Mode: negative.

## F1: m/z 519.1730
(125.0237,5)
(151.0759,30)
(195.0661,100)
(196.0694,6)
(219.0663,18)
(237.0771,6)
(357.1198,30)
Ion C22H31O14-, likely [M-H]- of C22H32O14; structure open. Confidence 0.97. CE 27.5.
Peaks: 151.0759 C9H11O2-; 195.0661 C10H11O4-; 219.0663 C12H11O4-; 237.0771 C12H13O5-; 357.1198 C16H21O9-

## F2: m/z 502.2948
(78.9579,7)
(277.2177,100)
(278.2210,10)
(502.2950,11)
Ion C25H45NO7P-, likely [M-H]- of C25H46NO7P; structure open. Confidence 0.99. CE 27.5.
Ranked candidates for C25H46NO7P [M-H]-: CCC=CCC=CCC=CCCCCCCCC(=O)OCC(O)COP(=O)(O)OCCN(C)C 43%; none of these 57%
Peaks: 277.2177 C18H29O2-; 502.2950 C25H45NO7P- precursor

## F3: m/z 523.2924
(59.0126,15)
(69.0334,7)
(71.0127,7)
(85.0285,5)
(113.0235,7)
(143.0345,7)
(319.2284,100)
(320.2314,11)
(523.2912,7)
Ion C28H43O9-, likely [M-H]- of C28H44O9; structure open. Confidence 0.97. CE 27.5.
Peaks: 143.0345 C6H7O4-; 319.2284 C20H31O3-; 523.2912 C28H43O9- precursor

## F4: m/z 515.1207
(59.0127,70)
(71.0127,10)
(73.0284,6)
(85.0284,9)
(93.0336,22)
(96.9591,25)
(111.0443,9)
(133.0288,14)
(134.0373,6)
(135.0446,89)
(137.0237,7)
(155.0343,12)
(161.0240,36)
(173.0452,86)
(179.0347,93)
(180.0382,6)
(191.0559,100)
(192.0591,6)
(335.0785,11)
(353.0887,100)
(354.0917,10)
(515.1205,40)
Putatively 3,4-di-O-caffeoylquinic acid (C25H24O12, [M-H]-): O=C(C=Cc1ccc(O)c(O)c1)OC1CC(O)(C(=O)O)CC(O)C1OC(=O)C=Cc1ccc(O)c(O)c1 No standard was run, so an isomer is possible. CE 27.5.
Peaks: 133.0288 C8H5O2- (*C=Cc1ccc(O)c(O)c1); 135.0446 C8H7O2- (*C=Cc1ccc(O)c(O)c1); 161.0240 C9H5O3- (*C(=O)C=Cc1ccc(O)c(O)c1); 173.0452 C7H9O5-; 179.0347 C9H7O4- caffeate; 191.0559 C7H11O6- quinate; 335.0785 C16H15O8-; 353.0887 C16H17O9-; 515.1205 C25H23O12- precursor

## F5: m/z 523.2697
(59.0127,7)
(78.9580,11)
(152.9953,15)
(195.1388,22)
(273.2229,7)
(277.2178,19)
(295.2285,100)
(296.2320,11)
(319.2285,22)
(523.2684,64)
Ion C24H44O10P-, likely [M-H]- of C24H45O10P; structure open. Confidence 0.96. CE 27.5.
Peaks: 152.9953 C3H6O5P-; 195.1388 C12H19O2-; 273.2229 C19H29O-; 277.2178 C18H29O2-; 295.2285 C18H31O3-; 319.2285 C20H31O3-; 523.2684 C24H44O10P- precursor

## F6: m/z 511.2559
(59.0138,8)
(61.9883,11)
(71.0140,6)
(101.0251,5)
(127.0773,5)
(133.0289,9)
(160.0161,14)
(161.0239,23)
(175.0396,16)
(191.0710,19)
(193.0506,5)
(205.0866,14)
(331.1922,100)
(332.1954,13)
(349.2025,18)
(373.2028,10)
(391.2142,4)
Composition C26H39O10-; not identified further. Confidence 0.99. CE 27.5.
Peaks: 59.0138 C2H3O2-; 71.0140 C3H3O2-; 101.0251 C4H5O3-; 127.0773 C7H11O2-; 133.0289 C8H5O2-; 161.0239 C9H5O3-; 175.0396 C10H7O3-; 191.0710 C11H11O3-; 193.0506 C10H9O4-; 205.0866 C12H13O3-; 331.1922 C20H27O4-; 349.2025 C20H29O5-; 373.2028 C22H29O5-; 391.2142 C22H31O6-

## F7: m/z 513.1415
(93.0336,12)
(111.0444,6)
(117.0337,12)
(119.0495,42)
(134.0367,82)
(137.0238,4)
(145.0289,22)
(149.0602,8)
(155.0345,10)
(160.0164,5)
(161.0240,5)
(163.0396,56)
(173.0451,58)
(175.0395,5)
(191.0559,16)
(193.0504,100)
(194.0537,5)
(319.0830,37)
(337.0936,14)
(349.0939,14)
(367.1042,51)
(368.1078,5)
Composition C26H25O11-; not identified further. Likely class: Organooxygen compounds. Confidence 1.00. CE 27.5.
Peaks: 134.0367 C8H6O2-•; 137.0238 C7H5O3-; 145.0289 C9H5O2-; 149.0602 C9H9O2-; 155.0345 C7H7O4-; 161.0240 C9H5O3-; 163.0396 C9H7O3-; 173.0451 C7H9O5-; 175.0395 C10H7O3-; 191.0559 C7H11O6-; 193.0504 C10H9O4-; 319.0830 C16H15O7-; 337.0936 C16H17O8-; 349.0939 C17H17O8-; 367.1042 C17H19O9-

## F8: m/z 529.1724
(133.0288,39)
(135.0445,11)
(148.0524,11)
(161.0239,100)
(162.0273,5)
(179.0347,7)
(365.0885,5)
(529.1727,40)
Formula only (level 4): C21H23FN10O6, [M-H]-. CE 27.5.

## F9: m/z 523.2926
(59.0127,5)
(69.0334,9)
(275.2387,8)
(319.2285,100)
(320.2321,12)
Ion C28H43O9-, likely [M-H]- of C28H44O9; structure open. Confidence 0.98. CE 27.5.
Peaks: 275.2387 C19H31O-; 319.2285 C20H31O3-

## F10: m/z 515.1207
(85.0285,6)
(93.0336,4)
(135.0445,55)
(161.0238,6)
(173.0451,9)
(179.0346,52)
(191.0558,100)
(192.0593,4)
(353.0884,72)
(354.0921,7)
Putatively Isochlorogenic acid A (C25H24O12, [M-H]-): O=C(C=Cc1ccc(O)c(O)c1)OC1CC(O)(C(=O)O)CC(OC(=O)C=Cc2ccc(O)c(O)c2)C1O Alternative with the same formula: Cynarin (O=C(C=Cc1ccc(O)c(O)c1)OC1CC(OC(=O)C=Cc2ccc(O)c(O)c2)(C(=O)O)CC(O)C1O). CE 27.5.
Peaks: 135.0445 C8H7O2-; 161.0238 C9H5O3-; 173.0451 C7H9O5-; 179.0346 C9H7O4-; 191.0558 C7H11O6-; 353.0884 C16H17O9-

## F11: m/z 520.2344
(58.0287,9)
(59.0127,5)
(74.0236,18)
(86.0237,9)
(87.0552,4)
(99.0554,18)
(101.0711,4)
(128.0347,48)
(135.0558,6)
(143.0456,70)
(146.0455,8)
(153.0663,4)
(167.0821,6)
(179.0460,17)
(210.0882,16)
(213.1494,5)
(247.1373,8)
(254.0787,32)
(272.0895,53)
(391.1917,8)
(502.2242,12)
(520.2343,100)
Ion C22H38N3O9S-, likely [M-H]- of C22H39N3O9S; structure open. Confidence 0.98. CE 27.5.
Peaks: 128.0347 C5H6NO3-; 135.0558 C7H7N2O-; 143.0456 C5H7N2O3-; 146.0455 C5H8NO4-; 153.0663 C7H9N2O2-; 167.0821 C8H11N2O2-; 179.0460 C8H7N2O3-; 210.0882 C9H12N3O3-; 213.1494 C12H21O3-; 254.0787 C10H12N3O5-; 272.0895 C10H14N3O6-; 391.1917 C17H31N2O6S-; 502.2242 C22H36N3O8S- (loss of H2O); 520.2343 C22H38N3O9S- precursor

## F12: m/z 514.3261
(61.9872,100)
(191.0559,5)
Unassigned. CE 27.5.

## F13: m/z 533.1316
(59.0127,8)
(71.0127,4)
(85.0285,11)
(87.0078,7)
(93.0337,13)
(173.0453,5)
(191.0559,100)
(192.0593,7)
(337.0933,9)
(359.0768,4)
Ion C25H25O13-, likely [M-H]- of C25H26O13; structure open. Confidence 0.93. CE 27.5.
Peaks: 173.0453 C7H9O5-; 191.0559 C7H11O6-; 337.0933 C16H17O8-; 359.0768 C18H15O8-

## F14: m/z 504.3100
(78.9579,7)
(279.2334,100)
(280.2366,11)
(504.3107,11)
Ion C25H47NO7P-, likely [M-H]- of C25H48NO7P; structure open. Likely class: Glycerophospholipids. Confidence 0.99. CE 27.5.
Ranked candidates for C25H48NO7P [M-H]-: CCCCCC=CCC=CCCCCCCCC(=O)OCC(O)COP(=O)(O)OCCN(C)C (in silico) 13%; CCCCCC=CCC=CCCCCCCCC(=O)OC(CO)COP(=O)(O)OCCN(C)C 13%; none of these 74%
Peaks: 279.2334 C18H31O2-; 504.3107 C25H47NO7P- precursor

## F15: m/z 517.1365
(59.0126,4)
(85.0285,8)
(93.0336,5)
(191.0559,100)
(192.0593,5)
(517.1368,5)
Ion C25H25O12-, likely [M-H]- of C25H26O12; structure open. Confidence 0.94. CE 27.5.
Ranked candidates for C25H26O12 [M-H]-: O=C(O)C1C(c2ccc(O)cc2)C(C(=O)OC2CC(O)(C(=O)O)CC(O)C2O)C1c1ccc(O)c(O)c1 (in silico) 11%; O=C(C=Cc1ccc(O)c(O)c1)OC1C(O)CC(O)(C(=O)O)CC1OC(O)C=Cc1ccc(O)c(O)c1 5%; none of these 84%
Peaks: 191.0559 C7H11O6-; 517.1368 C25H25O12- precursor

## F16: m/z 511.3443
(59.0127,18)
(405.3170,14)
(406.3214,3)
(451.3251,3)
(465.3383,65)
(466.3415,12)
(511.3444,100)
Composition C32H47O5-; not identified further. Confidence 0.99. CE 27.5.
Peaks: 405.3170 C29H41O-; 465.3383 C31H45O3- (loss of CH2O2); 511.3444 C32H47O5- precursor

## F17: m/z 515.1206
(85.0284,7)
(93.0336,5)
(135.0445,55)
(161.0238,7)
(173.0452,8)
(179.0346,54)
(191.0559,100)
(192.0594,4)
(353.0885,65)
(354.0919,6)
[M-H]- of Isochlorogenic acid A (C25H24O12); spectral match. O=C(C=Cc1ccc(O)c(O)c1)OC1CC(O)(C(=O)O)CC(OC(=O)C=Cc2ccc(O)c(O)c2)C1O Alternative with the same formula: Cynarin (O=C(C=Cc1ccc(O)c(O)c1)OC1CC(OC(=O)C=Cc2ccc(O)c(O)c2)(C(=O)O)CC(O)C1O). CE 27.5.
Peaks: 135.0445 C8H7O2-; 161.0238 C9H5O3-; 173.0452 C7H9O5-; 179.0346 C9H7O4-; 191.0559 C7H11O6-; 353.0885 C16H17O9-

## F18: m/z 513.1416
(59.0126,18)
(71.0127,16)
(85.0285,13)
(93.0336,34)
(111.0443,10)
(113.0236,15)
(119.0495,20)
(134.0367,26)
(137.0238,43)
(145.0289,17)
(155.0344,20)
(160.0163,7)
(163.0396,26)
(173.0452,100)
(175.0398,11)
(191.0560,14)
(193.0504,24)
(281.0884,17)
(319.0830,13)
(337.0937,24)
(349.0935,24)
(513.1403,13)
Ion C26H25O11-, likely [M-H]- of C26H26O11; structure open. Likely class: Organooxygen compounds. Confidence 0.98. CE 27.5.
Peaks: 134.0367 C8H6O2-•; 137.0238 C7H5O3-; 145.0289 C9H5O2-; 155.0344 C7H7O4-; 163.0396 C9H7O3-; 173.0452 C7H9O5-; 175.0398 C10H7O3-; 191.0560 C7H11O6-; 193.0504 C10H9O4-; 281.0884 C10H17O9-; 319.0830 C16H15O7-; 337.0937 C16H17O8-; 349.0935 C17H17O8-; 513.1403 C26H25O11- precursor

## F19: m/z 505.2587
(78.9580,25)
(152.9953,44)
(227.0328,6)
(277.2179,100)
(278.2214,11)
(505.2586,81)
Fragments are those of a lysophosphatidylglycerol. Mass fits LPG 18:3, C24H43O9P, as [M-H]-. Double-bond position and branching are not determined. CE 27.5.
Peaks: 152.9953 C3H6O5P-; 227.0328 C6H12O7P-; 277.2179 C18H29O2-; 505.2586 C24H42O9P- precursor

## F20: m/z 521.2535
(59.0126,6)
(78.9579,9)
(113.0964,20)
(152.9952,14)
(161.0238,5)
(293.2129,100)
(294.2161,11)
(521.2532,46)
Unknown. CE 27.5.

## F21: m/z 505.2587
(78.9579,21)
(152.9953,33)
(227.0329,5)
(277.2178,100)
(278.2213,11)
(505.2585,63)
Fragments are those of a lysophosphatidylglycerol. Mass fits LPG 18:3, C24H43O9P, as [M-H]-. Double-bond position and branching are not determined. CE 27.5.
Peaks: 152.9953 C3H6O5P-; 227.0329 C6H12O7P-; 277.2178 C18H29O2-; 505.2585 C24H42O9P- precursor

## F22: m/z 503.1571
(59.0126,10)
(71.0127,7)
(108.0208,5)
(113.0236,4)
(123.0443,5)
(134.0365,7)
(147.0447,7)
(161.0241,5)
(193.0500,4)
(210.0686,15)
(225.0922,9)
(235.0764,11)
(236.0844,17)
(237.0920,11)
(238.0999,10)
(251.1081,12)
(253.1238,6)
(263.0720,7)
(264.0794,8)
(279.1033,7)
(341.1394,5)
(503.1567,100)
Ion C25H27O11-, likely [M-H]- of C25H28O11; structure open. Confidence 0.97. CE 27.5.
Peaks: 147.0447 C9H7O2-; 161.0241 C9H5O3-; 210.0686 C14H10O2-•; 225.0922 C15H13O2-; 235.0764 C16H11O2-; 236.0844 C16H12O2-•; 237.0920 C16H13O2-; 238.0999 C16H14O2-•; 251.1081 C17H15O2-; 253.1238 C17H17O2-; 263.0720 C17H11O3-; 264.0794 C17H12O3-•; 279.1033 C18H15O3-; 341.1394 C20H21O5-; 503.1567 C25H27O11- precursor

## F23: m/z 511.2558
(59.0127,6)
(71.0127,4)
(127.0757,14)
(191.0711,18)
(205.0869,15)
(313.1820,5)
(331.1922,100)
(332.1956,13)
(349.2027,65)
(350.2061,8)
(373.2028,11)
Ion C26H39O10-, likely [M-H]- of C26H40O10; structure open. Confidence 0.97. CE 27.5.
Peaks: 191.0711 C11H11O3-; 205.0869 C12H13O3-; 313.1820 C20H25O3-; 331.1922 C20H27O4-; 349.2027 C20H29O5-; 373.2028 C22H29O5-

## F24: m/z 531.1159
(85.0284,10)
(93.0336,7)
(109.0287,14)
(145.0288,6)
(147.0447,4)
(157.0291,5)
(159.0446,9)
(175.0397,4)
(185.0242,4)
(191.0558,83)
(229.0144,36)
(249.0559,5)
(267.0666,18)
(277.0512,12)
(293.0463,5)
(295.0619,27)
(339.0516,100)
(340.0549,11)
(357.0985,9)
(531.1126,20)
Composition C25H23O13-; not identified further. Confidence 0.99. CE 27.5.
Peaks: 147.0447 C9H7O2-; 159.0446 C10H7O2-; 175.0397 C10H7O3-; 191.0558 C7H11O6-; 249.0559 C16H9O3-; 267.0666 C16H11O4-; 277.0512 C17H9O4-; 293.0463 C17H9O5-; 295.0619 C17H11O5-; 339.0516 C18H11O7-; 357.0985 C19H17O7-; 531.1126 C25H23O13- precursor

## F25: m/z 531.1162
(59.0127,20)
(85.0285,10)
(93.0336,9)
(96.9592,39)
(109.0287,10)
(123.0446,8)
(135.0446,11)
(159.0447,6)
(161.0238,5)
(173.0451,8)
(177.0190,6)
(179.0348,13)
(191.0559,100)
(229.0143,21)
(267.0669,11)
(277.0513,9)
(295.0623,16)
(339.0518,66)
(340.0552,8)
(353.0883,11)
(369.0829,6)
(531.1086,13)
Composition C25H23O13-; not identified further. Confidence 0.99. CE 27.5.
Peaks: 123.0446 C7H7O2-; 135.0446 C8H7O2-; 159.0447 C10H7O2-; 173.0451 C7H9O5-; 177.0190 C9H5O4-; 179.0348 C9H7O4-; 191.0559 C7H11O6-; 267.0669 C16H11O4-; 277.0513 C17H9O4-; 295.0623 C17H11O5-; 339.0518 C18H11O7-; 353.0883 C16H17O9-; 369.0829 C16H17O10-

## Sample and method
Source given for the study: Solidago canadensis
Mass spectrometer: Q Exactive
Project: Reference metabolome of Solidago canadensis, several tissues, redundant spectra removed
